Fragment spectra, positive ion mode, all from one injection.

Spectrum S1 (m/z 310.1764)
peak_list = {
    83.0606: (7.0, "C4H7N2+"),
    84.0445: (8.2, "C4H6NO+"),
    84.0810: (29.2, "C5H10N+"),
    86.0966: (13.7, "C5H12N+"),
    98.0602: (18.5, "C5H8NO+"),
    116.0706: (18.9, "C5H10NO2+"),
    120.0809: (61.5, "C8H10N+"),
    126.0550: (22.2, "C6H8NO2+"),
    129.1023: (16.3, "C6H13N2O+"),
    136.0758: (31.6, "C8H10NO+"),
    145.0606: (5.9, "C5H9N2O3+"),
    163.0714: (6.3, "C5H11N2O4+"),
    165.0547: (7.1, "C9H9O3+"),
    182.0816: (14.8, "C9H12NO3+"),
    195.1130: (13.2, "C10H15N2O2+"),
    201.1238: (5.1, "C9H17N2O3+"),
    207.1129: (9.1, "C11H15N2O2+"),
    213.1236: (100.0, "C10H17N2O3+"),
    247.1078: (6.9, "C13H15N2O3+"),
    292.1296: 14.5,
    293.1129: 5.3,
    310.1754: (74.6, "precursor")
}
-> Ion C15H24N3O4+, likely [M+H]+ of C15H23N3O4; structure open. RT 0.6 min.
Structure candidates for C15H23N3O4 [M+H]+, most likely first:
  Pro-Pro-Pro, O=C(O)C1CCCN1C(=O)C1CCCN1C(=O)C1CCCN1 (0.48)
  H-Lys-Tyr-OH, NCCCCC(N)C(=O)NC(Cc1ccc(O)cc1)C(=O)O (0.03)
  something else (0.49)

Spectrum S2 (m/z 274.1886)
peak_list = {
    84.0447: (4.0, "C4H6NO+"),
    84.0810: (4.8, "C5H10N+"),
    86.0966: (76.6, "C5H12N+"),
    112.0871: (7.8, "C5H10N3+"),
    115.0867: (3.4, "C5H11N2O+"),
    116.0707: (3.7, "C5H10NO2+"),
    129.1024: (6.9, "C6H13N2O+"),
    140.0819: 2.9,
    142.0976: 2.4,
    157.1087: (4.4, "C6H13N4O+"),
    157.1338: (34.2, "C8H17N2O+"),
    158.0927: (4.3, "C6H12N3O2+"),
    161.0923: (10.4, "C6H13N2O3+"),
    175.1192: (45.3, "C6H15N4O2+"),
    185.1286: (19.9, "C9H17N2O2+"),
    211.1562: (3.3, "C10H19N4O+"),
    214.1551: (4.8, "C10H20N3O2+"),
    215.1395: (9.5, "C10H19N2O3+"),
    240.1347: 2.5,
    257.1612: (20.6, "C11H21N4O3+"),
    274.1877: (100.0, "precursor")
}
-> Ion C11H24N5O3+, likely [M+H]+ of C11H23N5O3; structure open. Likely class: Carboxylic acids and derivatives. RT 0.7 min.

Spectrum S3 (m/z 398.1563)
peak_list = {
    84.0446: (8.0, "C4H6NO+"),
    87.0555: (7.4, "C3H7N2O+"),
    102.0551: (9.3, "C4H8NO2+"),
    110.0714: (44.8, "C5H8N3+"),
    126.0551: (40.3, "C6H8NO2+"),
    136.0758: (36.3, "C8H10NO+"),
    144.0656: (9.1, "C6H10NO3+"),
    154.0500: (39.6, "C7H8NO3+"),
    156.0771: (9.3, "C6H10N3O2+"),
    165.0546: (21.4, "C9H9O3+"),
    166.0611: (14.1, "C7H8N3O2+"),
    171.0766: (30.9, "C7H11N2O3+"),
    172.0610: (6.6, "C7H10NO4+"),
    182.0814: (38.7, "C9H12NO3+"),
    189.0870: (100.0, "C7H13N2O4+"),
    217.0823: (69.0, "C8H13N2O5+"),
    223.1548: 7.3,
    234.1237: (11.3, "C12H16N3O2+"),
    251.1506: (28.9, "C14H21NO3+•"),
    285.1190: 18.2,
    293.1139: (8.2, "C14H17N2O5+"),
    398.1518: (6.7, "precursor")
}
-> Ion C17H24N3O8+, likely [M+H]+ of C17H23N3O8; structure open. RT 0.8 min.
Structure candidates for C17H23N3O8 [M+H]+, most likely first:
  Ser-Glu-Tyr, NC(CO)C(=O)NC(CCC(=O)O)C(=O)NC(Cc1ccc(O)cc1)C(=O)O (0.49)
  something else (0.51)

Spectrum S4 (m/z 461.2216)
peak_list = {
    84.0446: (24.7, "C4H6NO+"),
    86.0966: (100.0, "C5H12N+"),
    102.0551: (18.4, "C4H8NO2+"),
    129.1022: (31.3, "C6H13N2O+"),
    130.0501: (13.5, "C5H8NO3+"),
    130.1060: 9.9,
    148.0603: (47.8, "C5H10NO4+"),
    157.1338: (30.6, "C8H17N2O+"),
    185.1284: (19.6, "C9H17N2O2+"),
    185.1653: (13.3, "C10H21N2O+"),
    187.1081: (17.3, "C8H15N2O3+"),
    201.0872: (30.6, "C8H13N2O4+"),
    215.1030: (13.7, "C9H15N2O4+"),
    215.1392: (31.9, "C10H19N2O3+"),
    219.0980: (28.3, "C8H15N2O5+"),
    229.1185: (11.5, "C10H17N2O4+"),
    231.0978: (14.2, "C9H15N2O5+"),
    233.1133: (9.9, "C9H17N2O5+"),
    241.0818: (19.9, "C10H13N2O5+"),
    243.1342: (16.2, "C11H19N2O4+"),
    259.0922: (33.9, "C10H15N2O6+"),
    261.1451: (10.9, "C11H21N2O5+")
}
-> Ion C19H33N4O9+, likely [M+H]+ of C19H32N4O9; structure open. Likely class: Polypeptides. RT 0.8 min.

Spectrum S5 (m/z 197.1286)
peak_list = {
    84.0447: (100.0, "C4H6NO+"),
    84.0811: (45.5, "C5H10N+ tetrahydropyridinium (piperidine type)"),
    86.0967: (76.0, "C5H12N+"),
    110.0715: 12.7,
    111.0921: (8.4, "C6H11N2+"),
    113.0716: (5.5, "C5H9N2O+"),
    120.0811: (25.2, "C8H10N+"),
    122.9673: 5.9,
    129.0663: (10.0, "C5H9N2O2+"),
    129.1022: (10.1, "C6H13N2O+"),
    134.0969: (44.0, "C9H12N+"),
    136.0762: (8.1, "C8H10NO+"),
    141.0667: (5.7, "C6H9N2O2+"),
    161.1078: (16.1, "C10H13N2+"),
    169.0974: (6.9, "C8H13N2O2+"),
    179.0816: 10.6,
    197.1292: (45.1, "precursor")
}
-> C10H16N2O2, seen as [M+H]+; assigned to Fasoracetam, O=C1CCC(C(=O)N2CCCCC2)N1. Likely class: Carboxylic acids and derivatives. RT 0.9 min.
Structure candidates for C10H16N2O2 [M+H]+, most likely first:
  Fasoracetam, O=C1CCC(C(=O)N2CCCCC2)N1 (0.91)
  something else (0.09)

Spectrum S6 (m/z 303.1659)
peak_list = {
    84.0446: (11.6, "C4H6NO+"),
    84.0809: (18.1, "C5H10N+"),
    86.0966: (100.0, "C5H12N+"),
    87.0556: (17.6, "C3H7N2O+"),
    87.0998: 20.3,
    88.0394: (11.3, "C3H6NO2+"),
    110.0241: (10.9, "C5H4NO2+"),
    127.0502: (21.2, "C5H7N2O2+"),
    129.1022: (33.4, "C6H13N2O+"),
    132.1022: (16.6, "C6H14NO2+"),
    143.1180: (13.9, "C7H15N2O+"),
    144.0765: (16.0, "C5H10N3O2+"),
    172.0718: (22.2, "C6H10N3O3+"),
    185.1643: (14.1, "C10H21N2O+"),
    186.1685: 37.5,
    189.1233: (25.8, "C8H17N2O3+"),
    214.1636: 14.8,
    223.1078: (30.4, "C11H15N2O3+"),
    227.1034: (9.5, "C10H15N2O4+"),
    240.1346: (17.3, "C11H18N3O3+"),
    269.1135: 16.6,
    285.1577: 14.3
}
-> Ion C12H23N4O5+, likely [M+H]+ of C12H22N4O5; structure open. RT 1.0 min.
Structure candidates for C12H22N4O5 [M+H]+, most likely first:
  Asn-Gly-Ile, CCC(C)C(NC(=O)CNC(=O)C(N)CC(N)=O)C(=O)O (0.11)
  Asn-Gly-Leu, CC(C)CC(NC(=O)CNC(=O)C(N)CC(N)=O)C(=O)O (0.06)
  something else (0.83)

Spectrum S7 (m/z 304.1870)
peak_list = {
    84.0446: (5.7, "C4H6NO+"),
    84.0811: (5.9, "C5H10N+"),
    86.0966: (29.3, "C5H12N+"),
    100.0759: (15.9, "C5H10NO+"),
    101.0709: (15.7, "C4H9N2O+"),
    116.0711: (6.3, "C5H10NO2+"),
    120.0808: (4.3, "C8H10N+"),
    127.0870: (7.3, "C6H11N2O+"),
    129.1023: (5.7, "C6H13N2O+"),
    132.1019: (27.1, "C6H14NO2+"),
    145.0973: (100.0, "C6H13N2O2+"),
    159.1134: (8.1, "C7H15N2O2+"),
    173.0923: (62.2, "C7H13N2O3+"),
    187.1081: 3.9,
    203.1398: (9.4, "C9H19N2O3+"),
    205.1187: (5.7, "C8H17N2O4+"),
    217.1339: 7.9,
    233.1494: (6.4, "C10H21N2O4+"),
    243.1341: 3.3,
    245.1287: 32.6,
    286.1754: 3.2,
    287.1517: 5.9
}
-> Ion C13H26N3O5+, likely [M+H]+ of C13H25N3O5; structure open. Likely class: Polypeptides. RT 1.4 min.
Structure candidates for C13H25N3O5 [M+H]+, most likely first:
  Ala-Thr-Leu, CC(C)CC(NC(=O)C(NC(=O)C(C)N)C(C)O)C(=O)O (0.10)
  Thr-Ala-Leu, CC(C)CC(NC(=O)C(C)NC(=O)C(N)C(C)O)C(=O)O (0.06)
  Ala-Thr-Ile, CCC(C)C(NC(=O)C(NC(=O)C(C)N)C(C)O)C(=O)O (0.04)
  something else (0.80)

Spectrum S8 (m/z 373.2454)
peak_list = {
    84.0448: 3.1,
    84.0810: (9.5, "C5H10N+"),
    86.0966: (100.0, "C5H12N+"),
    116.0709: (7.6, "C5H10NO2+"),
    129.1024: (14.9, "C6H13N2O+"),
    130.0499: (10.7, "C5H8NO3+"),
    130.0865: (7.8, "C6H12NO2+"),
    147.0765: (16.9, "C5H11N2O3+"),
    147.1130: (17.3, "C6H15N2O2+"),
    161.0919: (13.7, "C6H13N2O3+"),
    171.1494: (8.0, "C9H19N2O+"),
    173.0923: (21.4, "C7H13N2O3+"),
    173.1282: (4.0, "C8H17N2O2+"),
    175.1080: (4.7, "C7H15N2O3+"),
    185.1650: (49.8, "C10H21N2O+"),
    199.1446: 3.6,
    199.1807: (27.1, "C11H23N2O+"),
    213.1599: (24.5, "C11H21N2O2+"),
    227.1759: (6.6, "C12H23N2O2+"),
    260.1608: 3.7,
    260.1975: (4.6, "C12H26N3O3+"),
    284.1975: 3.2
}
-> Ion C17H33N4O5+, likely [M+H]+ of C17H32N4O5; structure open. Likely class: Polypeptides. RT 1.4 min.
Structure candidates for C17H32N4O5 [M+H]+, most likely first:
  CCC(C)C(NC(=O)C(N)C(C)C)C(=O)NC(C)C(=O)NC(C)C(=O)O (in silico) (0.15)
  something else (0.85)

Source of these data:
Organism or sample type: Bacillus subtilis
Instrument: Q Exactive
Title: Bacillus-Fungus interaction IV
Keywords: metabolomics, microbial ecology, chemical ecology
